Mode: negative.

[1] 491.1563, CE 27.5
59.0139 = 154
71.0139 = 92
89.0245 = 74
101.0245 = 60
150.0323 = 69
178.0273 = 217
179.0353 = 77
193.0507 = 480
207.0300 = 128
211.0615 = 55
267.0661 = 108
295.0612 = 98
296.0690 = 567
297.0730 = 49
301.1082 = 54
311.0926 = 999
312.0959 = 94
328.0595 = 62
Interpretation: C24H27O11-; most likely C24H28O11 as [M-H]-. No structure assigned. Confidence 0.99.
Structure candidates for C24H28O11 [M-H]-, most likely first: 18% COc1c(C)c(O)c2c(c1C)OC(c1ccc(O)cc1)C(OC1OC(CO)C(O)C(O)C1O)C2=O (in silico); 5% COc1c(C)c(O)c(C)c2c1C(=O)C(OC1OC(CO)C(O)C(O)C1O)C(c1ccc(O)cc1)O2 (in silico); 77% other
Fragment ions: m/z 311.0926 C18H15O5- (C6H12O6 lost); m/z 301.1082 C17H17O5- (C7H10O6 lost); m/z 296.0690 C17H12O5-•; m/z 295.0612 C17H11O5- (C7H16O6 lost); m/z 267.0661 C16H11O4-; m/z 211.0615 C10H11O5-; m/z 207.0300 C10H7O5-; m/z 193.0507 C10H9O4-; m/z 179.0353 C9H7O4-; m/z 178.0273 C9H6O4-•; m/z 101.0245 C4H5O3-; m/z 89.0245 C3H5O3-; m/z 71.0139 C3H3O2-; m/z 59.0139 C2H3O2-

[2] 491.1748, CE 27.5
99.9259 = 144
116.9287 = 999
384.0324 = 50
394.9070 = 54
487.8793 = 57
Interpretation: Not annotated.

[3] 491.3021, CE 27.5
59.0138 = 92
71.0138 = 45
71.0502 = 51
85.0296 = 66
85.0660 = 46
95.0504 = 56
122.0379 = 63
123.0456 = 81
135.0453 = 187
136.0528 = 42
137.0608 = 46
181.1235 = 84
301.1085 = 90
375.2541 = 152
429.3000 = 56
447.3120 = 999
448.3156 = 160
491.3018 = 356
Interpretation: Best ion formula, uncertain: C28H43O7-. Confidence 0.76.
Fragment ions: m/z 491.3018 C28H43O7- precursor; m/z 447.3120 C27H43O5- (CO2 lost); m/z 375.2541 C23H35O4- (C5H8O3 lost); m/z 181.1235 C11H17O2-; m/z 137.0608 C8H9O2-; m/z 135.0453 C8H7O2-; m/z 123.0456 C7H7O2-; m/z 95.0504 C6H7O-; m/z 85.0660 C5H9O-; m/z 85.0296 C4H5O2-; m/z 71.0502 C4H7O-; m/z 71.0138 C3H3O2-; m/z 59.0138 C2H3O2-

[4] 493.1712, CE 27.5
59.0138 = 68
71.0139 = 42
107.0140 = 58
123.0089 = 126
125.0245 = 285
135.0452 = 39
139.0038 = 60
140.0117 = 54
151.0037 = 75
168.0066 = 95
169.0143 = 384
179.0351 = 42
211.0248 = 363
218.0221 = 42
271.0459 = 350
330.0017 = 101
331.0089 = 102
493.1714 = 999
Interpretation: C24H29O11-; most likely C24H30O11 as [M-H]-. No structure assigned. Confidence 0.97.
Fragment ions: m/z 493.1714 C24H29O11- precursor; m/z 271.0459 C11H11O8-; m/z 218.0221 C11H6O5-•; m/z 211.0248 C9H7O6-; m/z 179.0351 C9H7O4-; m/z 169.0143 C7H5O5-; m/z 168.0066 C7H4O5-•; m/z 140.0117 C6H4O4-•; m/z 135.0452 C8H7O2-; m/z 125.0245 C6H5O3-; m/z 71.0139 C3H3O2-; m/z 59.0138 C2H3O2-

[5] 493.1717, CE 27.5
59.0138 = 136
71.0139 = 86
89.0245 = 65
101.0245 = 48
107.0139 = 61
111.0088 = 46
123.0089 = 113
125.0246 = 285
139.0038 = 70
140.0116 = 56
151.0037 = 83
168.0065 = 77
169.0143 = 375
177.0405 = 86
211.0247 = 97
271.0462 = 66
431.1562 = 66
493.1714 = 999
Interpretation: The ion is C24H29O11-. Confidence 1.00.
Fragment ions: m/z 493.1714 C24H29O11- precursor; m/z 271.0462 C11H11O8-; m/z 211.0247 C9H7O6-; m/z 177.0405 C6H9O6-; m/z 169.0143 C7H5O5-; m/z 168.0065 C7H4O5-•; m/z 140.0116 C6H4O4-•; m/z 125.0246 C6H5O3-; m/z 111.0088 C5H3O3-; m/z 101.0245 C4H5O3-; m/z 89.0245 C3H5O3-; m/z 71.0139 C3H3O2-; m/z 59.0138 C2H3O2-

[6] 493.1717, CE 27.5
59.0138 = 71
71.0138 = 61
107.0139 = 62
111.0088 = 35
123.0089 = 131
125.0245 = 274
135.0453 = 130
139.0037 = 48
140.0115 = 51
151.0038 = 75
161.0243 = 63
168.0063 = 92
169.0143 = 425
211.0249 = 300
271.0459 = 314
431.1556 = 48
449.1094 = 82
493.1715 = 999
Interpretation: C24H29O11-; most likely C24H30O11 as [M-H]-. No structure assigned. Confidence 0.98.
Fragment ions: m/z 493.1715 C24H29O11- precursor; m/z 449.1094 C21H21O11- (C3H8 lost); m/z 271.0459 C11H11O8-; m/z 211.0249 C9H7O6-; m/z 169.0143 C7H5O5-; m/z 168.0063 C7H4O5-•; m/z 161.0243 C9H5O3-; m/z 140.0115 C6H4O4-•; m/z 135.0453 C8H7O2-; m/z 125.0245 C6H5O3-; m/z 111.0088 C5H3O3-; m/z 71.0138 C3H3O2-; m/z 59.0138 C2H3O2-

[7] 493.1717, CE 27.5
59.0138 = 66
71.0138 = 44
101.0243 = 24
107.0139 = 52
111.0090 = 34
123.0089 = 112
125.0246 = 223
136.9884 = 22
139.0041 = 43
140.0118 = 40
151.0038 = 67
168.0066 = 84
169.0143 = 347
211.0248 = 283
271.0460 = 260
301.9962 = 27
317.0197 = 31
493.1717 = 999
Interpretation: C24H29O11-; most likely C24H30O11 as [M-H]-. No structure assigned. Confidence 0.99.
Fragment ions: m/z 493.1717 C24H29O11- precursor; m/z 271.0460 C11H11O8-; m/z 211.0248 C9H7O6-; m/z 169.0143 C7H5O5-; m/z 168.0066 C7H4O5-•; m/z 140.0118 C6H4O4-•; m/z 125.0246 C6H5O3-; m/z 111.0090 C5H3O3-; m/z 101.0243 C4H5O3-; m/z 71.0138 C3H3O2-; m/z 59.0138 C2H3O2-

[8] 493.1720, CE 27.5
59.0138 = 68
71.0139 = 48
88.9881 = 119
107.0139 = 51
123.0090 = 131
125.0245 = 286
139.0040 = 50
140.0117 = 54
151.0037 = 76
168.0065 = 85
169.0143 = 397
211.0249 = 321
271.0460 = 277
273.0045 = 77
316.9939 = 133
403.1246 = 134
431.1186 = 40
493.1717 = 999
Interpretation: C24H29O11-; most likely C24H30O11 as [M-H]-. No structure assigned. Confidence 0.96.
Fragment ions: m/z 493.1717 C24H29O11- precursor; m/z 403.1246 C17H23O11- (C7H6 lost); m/z 271.0460 C11H11O8-; m/z 211.0249 C9H7O6-; m/z 169.0143 C7H5O5-; m/z 168.0065 C7H4O5-•; m/z 140.0117 C6H4O4-•; m/z 125.0245 C6H5O3-; m/z 88.9881 C2HO4-; m/z 71.0139 C3H3O2-; m/z 59.0138 C2H3O2-

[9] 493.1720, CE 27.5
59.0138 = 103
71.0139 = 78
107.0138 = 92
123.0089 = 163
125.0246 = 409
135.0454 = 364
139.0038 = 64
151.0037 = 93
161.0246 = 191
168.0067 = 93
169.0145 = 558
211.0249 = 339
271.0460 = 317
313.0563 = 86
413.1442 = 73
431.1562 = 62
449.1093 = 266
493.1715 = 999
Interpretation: C24H29O11-; most likely C24H30O11 as [M-H]-. No structure assigned. Confidence 0.96.
Fragment ions: m/z 493.1715 C24H29O11- precursor; m/z 449.1093 C21H21O11- (C3H8 lost); m/z 313.0563 C13H13O9- (C11H16O2 lost); m/z 271.0460 C11H11O8-; m/z 211.0249 C9H7O6-; m/z 169.0145 C7H5O5-; m/z 168.0067 C7H4O5-•; m/z 161.0246 C9H5O3-; m/z 135.0454 C8H7O2-; m/z 125.0246 C6H5O3-; m/z 71.0139 C3H3O2-; m/z 59.0138 C2H3O2-

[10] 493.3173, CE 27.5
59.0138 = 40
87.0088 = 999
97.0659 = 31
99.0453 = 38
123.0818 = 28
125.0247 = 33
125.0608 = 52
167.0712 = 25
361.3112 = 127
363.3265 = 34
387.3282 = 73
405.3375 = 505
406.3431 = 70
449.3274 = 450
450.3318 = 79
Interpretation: C28H45O7-; most likely C28H46O7 as [M-H]-. No structure assigned. Confidence 0.81.
Fragment ions: m/z 449.3274 C27H45O5- (CO2 lost); m/z 405.3375 C26H45O3- (C2O4 lost); m/z 387.3282 C26H43O2- (C2H2O5 lost); m/z 361.3112 C24H41O2- (C4H4O5 lost); m/z 125.0608 C7H9O2-; m/z 87.0088 C3H3O3-; m/z 59.0138 C2H3O2-

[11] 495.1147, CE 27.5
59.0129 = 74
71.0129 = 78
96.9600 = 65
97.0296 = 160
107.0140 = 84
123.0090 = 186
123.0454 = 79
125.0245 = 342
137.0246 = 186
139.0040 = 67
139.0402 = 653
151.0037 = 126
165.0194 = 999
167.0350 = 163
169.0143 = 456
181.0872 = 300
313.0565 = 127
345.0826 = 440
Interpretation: C22H23O13-; most likely C22H24O13 as [M-H]-. No structure assigned. Confidence 0.98.
Fragment ions: m/z 345.0826 C14H17O10- (C8H6O3 lost); m/z 313.0565 C13H13O9- (C9H10O4 lost); m/z 181.0872 C10H13O3-; m/z 169.0143 C7H5O5-; m/z 167.0350 C8H7O4-; m/z 165.0194 C8H5O4-; m/z 139.0402 C7H7O3-; m/z 137.0246 C7H5O3-; m/z 125.0245 C6H5O3-; m/z 123.0454 C7H7O2-; m/z 97.0296 C5H5O2-

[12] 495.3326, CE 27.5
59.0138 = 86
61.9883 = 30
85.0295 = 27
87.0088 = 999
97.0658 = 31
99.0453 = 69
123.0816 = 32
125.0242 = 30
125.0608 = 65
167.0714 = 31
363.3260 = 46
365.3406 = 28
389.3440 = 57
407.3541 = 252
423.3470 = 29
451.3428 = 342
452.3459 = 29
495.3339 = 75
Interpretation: C28H47O7-; most likely C28H48O7 as [M-H]-. No structure assigned. Confidence 0.86.
Fragment ions: m/z 495.3339 C28H47O7- precursor; m/z 451.3428 C27H47O5- (CO2 lost); m/z 407.3541 C26H47O3- (C2O4 lost); m/z 389.3440 C26H45O2- (C2H2O5 lost); m/z 125.0608 C7H9O2-; m/z 99.0453 C5H7O2-; m/z 87.0088 C3H3O3-; m/z 59.0138 C2H3O2-

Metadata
Study organism: Syzygium hancei
MS platform: Q Exactive
Project: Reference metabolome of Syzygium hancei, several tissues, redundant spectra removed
